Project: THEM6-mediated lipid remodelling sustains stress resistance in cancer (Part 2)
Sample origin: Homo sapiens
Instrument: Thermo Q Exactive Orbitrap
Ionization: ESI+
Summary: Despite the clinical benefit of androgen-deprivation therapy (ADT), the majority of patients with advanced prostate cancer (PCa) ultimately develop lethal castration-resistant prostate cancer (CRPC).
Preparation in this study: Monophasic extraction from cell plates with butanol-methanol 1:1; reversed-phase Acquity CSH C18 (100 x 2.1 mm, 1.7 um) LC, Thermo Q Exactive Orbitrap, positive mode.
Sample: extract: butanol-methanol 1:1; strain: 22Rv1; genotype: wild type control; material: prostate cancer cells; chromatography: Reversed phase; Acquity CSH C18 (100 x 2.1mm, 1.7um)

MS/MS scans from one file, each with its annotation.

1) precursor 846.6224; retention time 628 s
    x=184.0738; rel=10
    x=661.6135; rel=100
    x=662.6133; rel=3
[M+H]+ of PS 40:1, C46H88NO10P (rule-based lipid annotation).
Peak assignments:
- 661.6135 C43H81O4+

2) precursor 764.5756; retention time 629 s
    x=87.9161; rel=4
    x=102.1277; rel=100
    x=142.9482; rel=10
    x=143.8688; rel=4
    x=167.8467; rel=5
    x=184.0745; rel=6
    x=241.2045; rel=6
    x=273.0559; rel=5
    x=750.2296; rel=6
Unknown.

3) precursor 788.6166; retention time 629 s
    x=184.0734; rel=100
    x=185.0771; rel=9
Ion C44H87NO8P+, likely [M+H]+ of C44H86NO8P; structure open. Class: Glycerophospholipids.
Peak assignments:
- 184.0734 C5H15NO4P+

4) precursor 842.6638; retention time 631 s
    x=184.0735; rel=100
Ion C48H93NO8P+, likely [M+H]+ of C48H92NO8P; structure open. Class: Glycerophospholipids.
Peak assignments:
- 184.0735 C5H15NO4P+

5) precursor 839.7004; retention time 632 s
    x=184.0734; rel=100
Level 3: SM 44:3;O2 | C49H95N2O6P | [M+H]+.
Peak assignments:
- 184.0734 C5H15NO4P+

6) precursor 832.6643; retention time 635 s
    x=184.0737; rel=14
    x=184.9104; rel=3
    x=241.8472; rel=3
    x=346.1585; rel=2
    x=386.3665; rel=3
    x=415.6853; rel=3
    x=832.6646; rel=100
Not annotated.

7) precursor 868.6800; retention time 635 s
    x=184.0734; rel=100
Ion C50H95NO8P+, likely [M+H]+ of C50H94NO8P; structure open. Class: Glycerophospholipids.
Peak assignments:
- 184.0734 C5H15NO4P+

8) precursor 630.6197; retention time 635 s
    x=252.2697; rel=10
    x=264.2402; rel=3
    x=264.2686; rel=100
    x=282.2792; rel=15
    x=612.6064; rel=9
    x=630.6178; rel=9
The ion is C42H80NO2+. Class: Sphingolipids.
Peak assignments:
- 630.6178 precursor
- 612.6064 C42H78NO+ loss of H2O
- 282.2792 C18H36NO+
- 264.2686 C18H34N+
- 252.2697 C17H34N+

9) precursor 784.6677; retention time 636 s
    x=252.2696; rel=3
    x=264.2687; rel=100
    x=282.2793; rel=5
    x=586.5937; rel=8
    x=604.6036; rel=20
Head-group and chain ions give hexosylceramide: HexCer 18:1;O2/22:0, C46H89NO8, [M+H]+. Double-bond positions are not determined.
Peak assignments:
- 604.6036 C40H78NO2+
- 586.5937 C40H76NO+
- 282.2793 C18H36NO+
- 264.2687 C18H34N+

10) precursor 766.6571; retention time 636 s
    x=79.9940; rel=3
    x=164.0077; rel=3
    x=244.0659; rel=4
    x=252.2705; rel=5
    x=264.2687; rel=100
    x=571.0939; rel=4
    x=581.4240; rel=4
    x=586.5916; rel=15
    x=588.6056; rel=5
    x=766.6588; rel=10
Ion C46H88NO7+, likely [M+H-H2O]+ of C46H89NO8; structure open.
Peak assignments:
- 766.6588 precursor
- 588.6056 C40H78NO+
- 586.5916 C40H76NO+
- 264.2687 C18H34N+

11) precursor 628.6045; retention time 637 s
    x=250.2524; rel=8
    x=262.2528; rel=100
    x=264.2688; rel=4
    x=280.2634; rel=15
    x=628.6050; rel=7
The ion is C42H78NO2+.
Peak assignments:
- 628.6050 precursor
- 280.2634 C18H34NO+
- 264.2688 C18H34N+
- 262.2528 C18H32N+
- 250.2524 C17H32N+

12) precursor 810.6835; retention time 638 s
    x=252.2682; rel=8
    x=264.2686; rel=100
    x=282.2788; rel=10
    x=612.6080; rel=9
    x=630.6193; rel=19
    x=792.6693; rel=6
hexosylceramide; HexCer 18:1;O2/24:1; C48H91NO8; [M+H]+.
Peak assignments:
- 792.6693 C48H90NO7+ loss of H2O
- 630.6193 C42H80NO2+
- 612.6080 C42H78NO+
- 282.2788 C18H36NO+
- 264.2686 C18H34N+
- 252.2682 C17H34N+

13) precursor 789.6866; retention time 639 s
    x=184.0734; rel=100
Ion C45H94N2O6P+, likely [M+H]+ of C45H93N2O6P; structure open. Class: Sphingolipids.
Peak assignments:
- 184.0734 C5H15NO4P+

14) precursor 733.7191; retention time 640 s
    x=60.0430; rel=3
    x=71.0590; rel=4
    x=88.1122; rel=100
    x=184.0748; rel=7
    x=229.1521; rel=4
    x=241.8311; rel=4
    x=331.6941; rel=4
Unassigned.

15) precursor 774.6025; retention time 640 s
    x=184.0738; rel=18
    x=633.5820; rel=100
The ion is C43H85NO8P+. Class: Glycerophospholipids.
Peak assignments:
- 633.5820 C41H77O4+
- 184.0738 C5H15NO4P+

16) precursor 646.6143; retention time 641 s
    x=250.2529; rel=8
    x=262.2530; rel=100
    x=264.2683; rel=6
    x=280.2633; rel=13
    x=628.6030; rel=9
Ion C42H80NO3+, likely [M+H]+ of C42H79NO3; structure open. Class: Fatty Acyls.
Peak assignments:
- 628.6030 C42H78NO2+ loss of H2O
- 280.2633 C18H34NO+
- 264.2683 C18H34N+
- 262.2530 C18H32N+
- 250.2529 C17H32N+

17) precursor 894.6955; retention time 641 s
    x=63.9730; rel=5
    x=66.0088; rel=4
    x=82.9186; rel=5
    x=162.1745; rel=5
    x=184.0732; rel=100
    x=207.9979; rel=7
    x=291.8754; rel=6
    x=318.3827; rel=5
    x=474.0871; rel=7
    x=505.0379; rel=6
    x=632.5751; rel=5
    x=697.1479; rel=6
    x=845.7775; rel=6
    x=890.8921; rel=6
PC 44:4, C52H96NO8P, [M+H]+; phosphatidylcholine by its class-specific fragments.
Peak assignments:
- 632.5751 C37H79NO4P+
- 184.0732 C5H15NO4P+

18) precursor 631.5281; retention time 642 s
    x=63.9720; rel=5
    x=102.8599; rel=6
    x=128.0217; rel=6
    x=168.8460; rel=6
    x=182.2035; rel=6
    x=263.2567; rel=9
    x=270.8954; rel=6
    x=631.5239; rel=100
No annotation.

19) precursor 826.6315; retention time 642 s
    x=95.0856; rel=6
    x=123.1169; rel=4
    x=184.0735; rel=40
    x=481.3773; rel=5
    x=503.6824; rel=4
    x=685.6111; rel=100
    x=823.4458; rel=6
The ion is C47H89NO8P+. Class: Glycerophospholipids.
Peak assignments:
- 685.6111 C45H81O4+
- 184.0735 C5H15NO4P+
- 95.0856 C7H11+

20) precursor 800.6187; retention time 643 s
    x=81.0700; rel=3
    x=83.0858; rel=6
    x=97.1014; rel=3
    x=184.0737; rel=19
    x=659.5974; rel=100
The ion is C45H87NO8P+. Class: Glycerophospholipids.
Peak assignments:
- 659.5974 C43H79O4+
- 184.0737 C5H15NO4P+
- 83.0858 C6H11+

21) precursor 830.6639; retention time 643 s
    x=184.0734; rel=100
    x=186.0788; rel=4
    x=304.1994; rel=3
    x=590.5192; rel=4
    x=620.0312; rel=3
PC 39:1, C47H92NO8P, [M+H]+; phosphatidylcholine by its class-specific fragments.
Peak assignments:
- 184.0734 C5H15NO4P+

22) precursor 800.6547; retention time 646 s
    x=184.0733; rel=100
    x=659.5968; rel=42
Level 3: PC O-38:2 | C46H90NO7P | [M+H]+.
Peak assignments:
- 659.5968 C43H79O4+
- 184.0733 C5H15NO4P+
